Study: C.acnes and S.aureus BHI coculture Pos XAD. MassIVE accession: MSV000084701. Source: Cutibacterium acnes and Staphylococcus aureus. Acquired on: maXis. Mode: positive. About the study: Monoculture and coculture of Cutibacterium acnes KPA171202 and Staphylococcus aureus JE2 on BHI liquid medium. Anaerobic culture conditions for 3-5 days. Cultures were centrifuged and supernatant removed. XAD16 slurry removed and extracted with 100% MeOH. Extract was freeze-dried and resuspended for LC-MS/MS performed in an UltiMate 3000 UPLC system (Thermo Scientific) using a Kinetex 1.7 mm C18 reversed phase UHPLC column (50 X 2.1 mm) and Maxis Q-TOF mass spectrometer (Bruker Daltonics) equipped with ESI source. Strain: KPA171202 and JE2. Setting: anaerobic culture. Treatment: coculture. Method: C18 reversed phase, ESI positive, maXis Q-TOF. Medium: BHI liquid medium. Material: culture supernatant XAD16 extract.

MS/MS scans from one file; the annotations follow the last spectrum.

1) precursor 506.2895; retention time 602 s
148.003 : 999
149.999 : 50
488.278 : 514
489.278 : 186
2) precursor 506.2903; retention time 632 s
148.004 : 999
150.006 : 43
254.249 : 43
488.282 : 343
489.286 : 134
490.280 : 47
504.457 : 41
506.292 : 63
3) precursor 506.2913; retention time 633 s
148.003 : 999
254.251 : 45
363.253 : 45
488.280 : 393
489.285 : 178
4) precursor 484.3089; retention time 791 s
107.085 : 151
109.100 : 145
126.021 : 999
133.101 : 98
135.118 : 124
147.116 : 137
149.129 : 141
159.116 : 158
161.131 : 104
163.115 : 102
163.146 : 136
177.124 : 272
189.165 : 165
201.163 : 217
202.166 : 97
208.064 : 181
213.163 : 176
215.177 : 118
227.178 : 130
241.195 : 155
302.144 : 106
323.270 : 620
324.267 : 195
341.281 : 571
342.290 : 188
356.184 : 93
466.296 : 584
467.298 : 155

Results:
1 (506.2895): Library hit: CC(CCC(=O)NCCS(=O)(=O)O)C1CCC2C3CCC4CCCCC4(C)C3CC(O)C12C; C26H45NO5S; [M+Na]+.
Peak formulas, by exact mass: m/z 488.278 C26H43NNaO4S+ loss of H2O
2 (506.2903): Likely formula C26H45NO5S ([M+Na]+, ion C26H45NNaO5S+).
Peak formulas, by exact mass: m/z 148.004 C2H7NNaO3S+; m/z 506.292 C26H45NNaO5S+ (precursor)
Candidates for C26H45NO5S [M+Na]+, with the chance of each: 0.08 CC(CCC(=O)NCCS(=O)(=O)O)C1CCC2C3C(O)CC4CCCCC4(C)C3CCC12C; 0.04 CC(CCC(=O)NCCS(=O)(=O)O)C1CCC2C3CCC4CC(O)CCC4(C)C3CC(C)C12; 0.88 something else
3 (506.2913): Likely formula C26H45NO5S ([M+Na]+, ion C26H45NNaO5S+). Class: Steroids and steroid derivatives.
Peak formulas, by exact mass: m/z 363.253 C19H39O4S+; m/z 488.280 C26H43NNaO4S+ loss of H2O
Candidates for C26H45NO5S [M+Na]+, with the chance of each: 0.08 CC(CCC(=O)NCCS(=O)(=O)O)C1CCC2C3C(O)CC4CCCCC4(C)C3CCC12C; 0.04 CC(CCC(=O)NCCS(=O)(=O)O)C1CCC2C3CCC4CC(O)CCC4(C)C3CC(C)C12; 0.88 something else
4 (484.3089): Level 3: C26H45NO5S | [M+H]+ | Taurolithocholic acid or isomer | CC(CCC(=O)NCCS(=O)(=O)O)C1CCC2C3CCC4CC(O)CCC4(C)C3CCC12C The isomer CC(CCC(=O)NCCS(=O)(=O)O)C1CCC2C3CCC4CCCCC4(C)C3CC(O)C12C fits about as well.
Peak formulas, by exact mass: m/z 107.085 C8H11+; m/z 109.100 C8H13+; m/z 126.021 C2H8NO3S+; m/z 133.101 C10H13+; m/z 147.116 C11H15+; m/z 159.116 C12H15+; m/z 161.131 C12H17+; m/z 189.165 C11H25S+; m/z 201.163 C15H21+; m/z 213.163 C16H21+; m/z 227.178 C17H23+; m/z 241.195 C18H25+; m/z 323.270 C24H35+; m/z 341.281 C24H37O+; m/z 342.290 C24H38O+•; m/z 466.296 C26H44NO4S+ loss of H2O
